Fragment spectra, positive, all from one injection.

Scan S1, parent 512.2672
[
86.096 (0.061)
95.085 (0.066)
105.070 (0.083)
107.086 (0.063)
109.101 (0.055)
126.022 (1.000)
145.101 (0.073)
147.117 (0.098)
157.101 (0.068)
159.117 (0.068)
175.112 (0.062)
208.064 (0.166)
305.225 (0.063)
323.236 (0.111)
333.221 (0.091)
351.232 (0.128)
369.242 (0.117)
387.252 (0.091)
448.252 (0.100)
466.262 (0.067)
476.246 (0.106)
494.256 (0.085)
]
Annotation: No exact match. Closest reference: taurohyocholic acid, CC(CCC(=O)NCCS(=O)(=O)O)C1CCC2C3C(O)C(O)C4CC(O)CCC4(C)C3CCC12C ([M+H-2H2O]+ 480.2778), shifted by +31.9898 (+O2). That gives C26H42NO7S+. The scaffold is a hypothesis. Observed at 203 s.
Peak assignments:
  494.256 = C26H40NO6S+ loss of H2O
  387.252 = C24H35O4+
  369.242 = C24H33O3+
  351.232 = C24H31O2+
  208.064 = C7H14NO4S+
  175.112 = C12H15O+
  159.117 = C12H15+
  157.101 = C12H13+
  147.117 = C11H15+
  145.101 = C11H13+
  126.022 = C2H8NO3S+
  109.101 = C8H13+
  107.086 = C8H11+
  105.070 = C8H9+
  95.085 = C7H11+

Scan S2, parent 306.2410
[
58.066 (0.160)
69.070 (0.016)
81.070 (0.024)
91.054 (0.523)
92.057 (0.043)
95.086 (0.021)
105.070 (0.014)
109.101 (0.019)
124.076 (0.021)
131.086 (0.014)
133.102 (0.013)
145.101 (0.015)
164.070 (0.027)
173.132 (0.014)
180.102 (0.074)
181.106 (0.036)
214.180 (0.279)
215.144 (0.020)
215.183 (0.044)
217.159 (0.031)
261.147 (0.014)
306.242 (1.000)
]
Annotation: C19H32NO2+; most likely C19H32NO2 as [M]+. No structure assigned. Class: Benzene and substituted derivatives. (p = 0.94). Observed at 203 s.
Peak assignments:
  306.242 = C19H32NO2+ (precursor)
  217.159 = C15H21O+ loss of C4H11NO
  214.180 = C12H24NO2+ loss of C7H8
  180.102 = C10H14NO2+
  164.070 = C9H10NO2+
  124.076 = C7H10NO+
  91.054 = C7H7+
  81.070 = C6H9+
  58.066 = C3H8N+
Structure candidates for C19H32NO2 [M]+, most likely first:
  C[N+](C)(CCCCCCCCCC(=O)O)Cc1ccccc1 (in silico): 21%
  not listed: 79%

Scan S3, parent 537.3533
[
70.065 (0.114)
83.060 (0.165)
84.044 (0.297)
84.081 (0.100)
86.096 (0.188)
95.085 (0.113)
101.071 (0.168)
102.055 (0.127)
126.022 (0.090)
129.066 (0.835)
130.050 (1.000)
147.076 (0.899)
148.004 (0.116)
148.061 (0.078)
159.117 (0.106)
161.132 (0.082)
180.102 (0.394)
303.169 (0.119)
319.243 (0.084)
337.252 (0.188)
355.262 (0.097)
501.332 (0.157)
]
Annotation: C29H48N2O7, [M+H]+: Gln-CA or an isomer (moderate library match). C1C(O)C2C(CC(O)C3(C)C(C(C)CCC(=O)NC(CCC(N)=O)C(=O)O)CCC23)C2(C)CCC(O)CC12 Could also be Gln-aMCA (CC(CCC(=O)NC(CCC(N)=O)C(=O)O)C1CCC2C3C(O)C(O)C4CC(O)CCC4(C)C3CCC12C). Observed at 203 s.
Peak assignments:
  501.332 = C29H45N2O5+ loss of 2 H2O
  161.132 = C12H17+
  159.117 = C12H15+
  147.076 = C5H11N2O3+
  130.050 = C5H8NO3+
  129.066 = C5H9N2O2+
  102.055 = C4H8NO2+
  101.071 = C4H9N2O+
  95.085 = C7H11+
  84.081 = C5H10N+
  84.044 = C4H6NO+
  83.060 = C4H7N2+

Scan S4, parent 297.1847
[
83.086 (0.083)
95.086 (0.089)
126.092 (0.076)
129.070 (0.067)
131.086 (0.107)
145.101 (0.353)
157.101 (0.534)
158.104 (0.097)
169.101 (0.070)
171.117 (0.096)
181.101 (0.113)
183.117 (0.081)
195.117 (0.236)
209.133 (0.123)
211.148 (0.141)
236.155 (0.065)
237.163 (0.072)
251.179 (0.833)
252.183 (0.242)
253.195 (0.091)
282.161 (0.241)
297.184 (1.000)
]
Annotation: The ion is C20H25O2+. (p = 1.00). Observed at 204 s.
Peak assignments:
  297.184 = C20H25O2+ (precursor)
  282.161 = C19H22O2+•
  253.195 = C19H25+ loss of CO2
  251.179 = C19H23+ loss of CH2O2
  237.163 = C18H21+ loss of C2H4O2
  211.148 = C16H19+ loss of C4H6O2
  209.133 = C16H17+ loss of C4H8O2
  195.117 = C15H15+
  183.117 = C14H15+
  181.101 = C14H13+
  171.117 = C13H15+
  169.101 = C13H13+
  157.101 = C12H13+
  145.101 = C11H13+
  131.086 = C10H11+
  129.070 = C10H9+
  95.086 = C7H11+
  83.086 = C6H11+
Structure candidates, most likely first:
  CC(C)(O)c1ccc2c(c1)C(O)CC1C(C)(C(=O)O)CCCC21C as [M+H-2H2O]+: 19%
  C=C(C)c1ccc2c(c1)C=CC1C(C)(C(=O)O)CCCC21C as [M+H]+: 5%
  not listed: 76%

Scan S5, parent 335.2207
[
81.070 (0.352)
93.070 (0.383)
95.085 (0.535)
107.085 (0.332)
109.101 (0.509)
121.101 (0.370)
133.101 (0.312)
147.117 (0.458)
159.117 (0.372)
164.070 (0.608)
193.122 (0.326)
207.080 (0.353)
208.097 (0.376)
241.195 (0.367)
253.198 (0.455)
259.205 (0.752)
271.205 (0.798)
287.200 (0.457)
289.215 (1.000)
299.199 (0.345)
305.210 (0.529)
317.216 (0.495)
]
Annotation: C20H31O4+; most likely C20H30O4 as [M+H]+. No structure assigned. (p = 0.83). Observed at 207 s.
Peak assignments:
  305.210 = C19H29O3+ loss of CH2O
  299.199 = C20H27O2+ loss of 2 H2O
  289.215 = C19H29O2+ loss of CH2O2
  287.200 = C19H27O2+ loss of CH4O2
  271.205 = C19H27O+ loss of CH2O2 + H2O
  259.205 = C18H27O+ loss of C2H4O3
  241.195 = C18H25+ loss of C2H6O4
  193.122 = C12H17O2+
  159.117 = C12H15+
  147.117 = C11H15+
  133.101 = C10H13+
  121.101 = C9H13+
  109.101 = C8H13+
  107.085 = C8H11+
  95.085 = C7H11+
  93.070 = C7H9+
  81.070 = C6H9+
Structure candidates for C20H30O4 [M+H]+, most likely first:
  Agathic acid, C=C1CCC2C(C)(C(=O)O)CCCC2(C)C1CCC(C)=CC(=O)O: 8%
  CC1(C(=O)O)CCCC2(C)C3CCC4CC3(CCC12)CC4C(=O)O: 4%
  not listed: 88%

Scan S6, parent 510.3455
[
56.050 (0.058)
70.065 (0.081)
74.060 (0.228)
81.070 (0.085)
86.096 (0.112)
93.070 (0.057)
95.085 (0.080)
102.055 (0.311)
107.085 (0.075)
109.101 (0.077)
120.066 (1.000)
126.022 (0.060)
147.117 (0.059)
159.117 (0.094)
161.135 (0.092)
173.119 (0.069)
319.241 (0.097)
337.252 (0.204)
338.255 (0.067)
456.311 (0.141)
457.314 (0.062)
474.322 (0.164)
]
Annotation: C28H48NO7+; most likely C28H47NO7 as [M+H]+. No structure assigned. Class: Steroids and steroid derivatives. (p = 0.86). Observed at 208 s.
Peak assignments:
  474.322 = C28H44NO5+ loss of 2 H2O
  456.311 = C28H42NO4+ loss of 3 H2O
  159.117 = C12H15+
  147.117 = C11H15+
  120.066 = C4H10NO3+
  109.101 = C8H13+
  107.085 = C8H11+
  102.055 = C4H8NO2+
  95.085 = C7H11+
  93.070 = C7H9+
  86.096 = C5H12N+
  81.070 = C6H9+
  74.060 = C3H8NO+
  70.065 = C4H8N+
  56.050 = C3H6N+
Structure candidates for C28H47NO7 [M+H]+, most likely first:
  Thr-bMCA, CC(O)C(NC(=O)CCC(C)C1CCC2C3C(O)C(O)C4CC(O)CCC4(C)C3CCC12C)C(=O)O (in silico): 8%
  Thr-CA, CC(O)C(NC(=O)CCC(C)C1CCC2C3C(O)CC4CC(O)CCC4(C)C3CC(O)C12C)C(=O)O: 5%
  not listed: 87%

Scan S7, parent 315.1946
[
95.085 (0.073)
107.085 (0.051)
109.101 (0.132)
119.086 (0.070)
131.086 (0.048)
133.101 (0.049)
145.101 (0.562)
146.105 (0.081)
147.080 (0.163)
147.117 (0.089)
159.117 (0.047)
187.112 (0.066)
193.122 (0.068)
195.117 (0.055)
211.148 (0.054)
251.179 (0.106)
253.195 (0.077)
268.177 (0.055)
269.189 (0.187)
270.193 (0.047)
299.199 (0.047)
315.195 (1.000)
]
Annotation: The ion is C20H27O3+. (p = 1.00). Observed at 209 s.
Peak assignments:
  315.195 = C20H27O3+ (precursor)
  269.189 = C19H25O+ loss of CH2O2
  253.195 = C19H25+ loss of CH2O3
  251.179 = C19H23+ loss of CH2O2 + H2O
  211.148 = C16H19+
  195.117 = C15H15+
  193.122 = C12H17O2+
  187.112 = C13H15O+
  159.117 = C12H15+
  147.117 = C11H15+
  147.080 = C10H11O+
  145.101 = C11H13+
  133.101 = C10H13+
  131.086 = C10H11+
  119.086 = C9H11+
  109.101 = C8H13+
  107.085 = C8H11+
  95.085 = C7H11+

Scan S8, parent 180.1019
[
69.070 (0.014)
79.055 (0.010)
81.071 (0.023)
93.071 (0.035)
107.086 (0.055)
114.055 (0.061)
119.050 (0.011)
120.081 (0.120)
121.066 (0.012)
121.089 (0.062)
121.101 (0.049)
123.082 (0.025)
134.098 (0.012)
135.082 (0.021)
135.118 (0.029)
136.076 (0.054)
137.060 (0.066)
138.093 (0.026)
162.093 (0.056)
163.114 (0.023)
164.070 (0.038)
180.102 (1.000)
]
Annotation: The ion is C10H14NO2+. (p = 0.99). Observed at 210 s.
Peak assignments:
  180.102 = C10H14NO2+ (precursor)
  164.070 = C9H10NO2+ loss of CH4
  137.060 = C8H9O2+ loss of C2H5N
  136.076 = C8H10NO+ loss of C2H4O
  121.101 = C9H13+ loss of CHNO2
  121.089 = C8H11N+•
  121.066 = C8H9O+ loss of C2H5NO
  120.081 = C8H10N+ loss of C2H4O2
  119.050 = C8H7O+ loss of C2H7NO
  114.055 = C5H8NO2+ loss of C5H6
  107.086 = C8H11+ loss of C2H3NO2
  93.071 = C7H9+ loss of C3H5NO2
  81.071 = C6H9+ loss of C4H5NO2
  79.055 = C6H7+
  69.070 = C5H9+

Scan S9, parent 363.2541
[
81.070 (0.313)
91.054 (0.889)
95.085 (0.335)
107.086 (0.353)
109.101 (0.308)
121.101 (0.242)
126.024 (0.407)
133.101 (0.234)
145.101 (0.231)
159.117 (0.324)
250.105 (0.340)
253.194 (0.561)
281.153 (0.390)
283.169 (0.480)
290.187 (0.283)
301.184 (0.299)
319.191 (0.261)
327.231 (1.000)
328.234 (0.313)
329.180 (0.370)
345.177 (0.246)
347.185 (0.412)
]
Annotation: The ion is C22H35O4+. Class: Steroids and steroid derivatives. (p = 1.00). Observed at 210 s.
Peak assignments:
  327.231 = C22H31O2+ loss of 2 H2O
  319.191 = C19H27O4+ loss of C3H8
  290.187 = C18H26O3+•
  283.169 = C19H23O2+ loss of C3H12O2
  253.194 = C19H25+
  159.117 = C12H15+
  145.101 = C11H13+
  133.101 = C10H13+
  121.101 = C9H13+
  109.101 = C8H13+
  107.086 = C8H11+
  95.085 = C7H11+
  91.054 = C7H7+
  81.070 = C6H9+

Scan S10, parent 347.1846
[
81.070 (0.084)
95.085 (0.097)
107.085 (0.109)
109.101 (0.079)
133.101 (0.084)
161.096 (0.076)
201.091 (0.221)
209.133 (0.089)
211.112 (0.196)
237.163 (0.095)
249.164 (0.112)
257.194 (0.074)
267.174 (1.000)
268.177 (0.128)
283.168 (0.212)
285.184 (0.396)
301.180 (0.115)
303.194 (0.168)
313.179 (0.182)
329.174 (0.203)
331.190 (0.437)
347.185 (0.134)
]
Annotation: The ion is C20H27O5+. (p = 1.00). Observed at 211 s.
Peak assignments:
  347.185 = C20H27O5+ (precursor)
  329.174 = C20H25O4+ loss of H2O
  303.194 = C19H27O3+ loss of CO2
  301.180 = C19H25O3+ loss of CH2O2
  285.184 = C19H25O2+ loss of CH2O3
  283.168 = C19H23O2+ loss of CH2O2 + H2O
  267.174 = C19H23O+ loss of CH4O4
  249.164 = C19H21+ loss of CH6O5
  237.163 = C18H21+
  211.112 = C15H15O+
  209.133 = C16H17+
  201.091 = C13H13O2+
  161.096 = C11H13O+
  133.101 = C10H13+
  109.101 = C8H13+
  107.085 = C8H11+
  95.085 = C7H11+
  81.070 = C6H9+

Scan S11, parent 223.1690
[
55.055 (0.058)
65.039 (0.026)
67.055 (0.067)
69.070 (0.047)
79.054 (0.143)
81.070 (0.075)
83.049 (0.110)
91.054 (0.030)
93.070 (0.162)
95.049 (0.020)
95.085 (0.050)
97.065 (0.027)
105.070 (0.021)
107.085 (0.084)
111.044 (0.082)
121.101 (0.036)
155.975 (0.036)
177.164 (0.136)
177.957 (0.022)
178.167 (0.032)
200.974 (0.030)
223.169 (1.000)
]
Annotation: C14H23O2+; most likely C14H22O2 as [M+H]+. No structure assigned. (p = 0.73). Observed at 212 s.
Peak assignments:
  223.169 = C14H23O2+ (precursor)
  177.164 = C13H21+ loss of CH2O2
  121.101 = C9H13+
  111.044 = C6H7O2+
  107.085 = C8H11+
  105.070 = C8H9+
  97.065 = C6H9O+
  95.085 = C7H11+
  95.049 = C6H7O+
  93.070 = C7H9+
  91.054 = C7H7+
  83.049 = C5H7O+
  81.070 = C6H9+
  79.054 = C6H7+
  69.070 = C5H9+
  67.055 = C5H7+
  65.039 = C5H5+
  55.055 = C4H7+

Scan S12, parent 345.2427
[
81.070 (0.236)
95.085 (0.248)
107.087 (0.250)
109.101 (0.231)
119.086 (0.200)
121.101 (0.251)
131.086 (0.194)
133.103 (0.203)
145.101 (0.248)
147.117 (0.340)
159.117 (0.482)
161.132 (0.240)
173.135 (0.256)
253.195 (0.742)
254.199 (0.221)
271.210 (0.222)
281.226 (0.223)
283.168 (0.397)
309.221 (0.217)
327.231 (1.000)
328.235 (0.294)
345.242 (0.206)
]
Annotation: The ion is C22H33O3+. (p = 1.00). Observed at 212 s.
Peak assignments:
  345.242 = C22H33O3+ (precursor)
  327.231 = C22H31O2+ loss of H2O
  309.221 = C22H29O+ loss of 2 H2O
  283.168 = C19H23O2+ loss of C3H10O
  281.226 = C21H29+ loss of CH2O2 + H2O
  253.195 = C19H25+ loss of C3H8O3
  161.132 = C12H17+
  159.117 = C12H15+
  147.117 = C11H15+
  145.101 = C11H13+
  131.086 = C10H11+
  121.101 = C9H13+
  119.086 = C9H11+
  109.101 = C8H13+
  107.087 = C8H11+
  95.085 = C7H11+
  81.070 = C6H9+

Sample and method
Organism: Mus musculus
Instrument: Q-Exactive
Preparation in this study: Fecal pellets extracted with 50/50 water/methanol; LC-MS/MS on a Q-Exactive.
Cage: 3
Genotype: LDLR knockout
Latitude and longitude as deposited: 32.84 N, 117.26 W
Dose: 8 weeks
Treatment: room air control
Extract: 50/50 water/methanol
Medium: high-fat diet
Setting: On counter
Time: collection 12
Material: feces
Data set: Mouse Fecal Metabolites
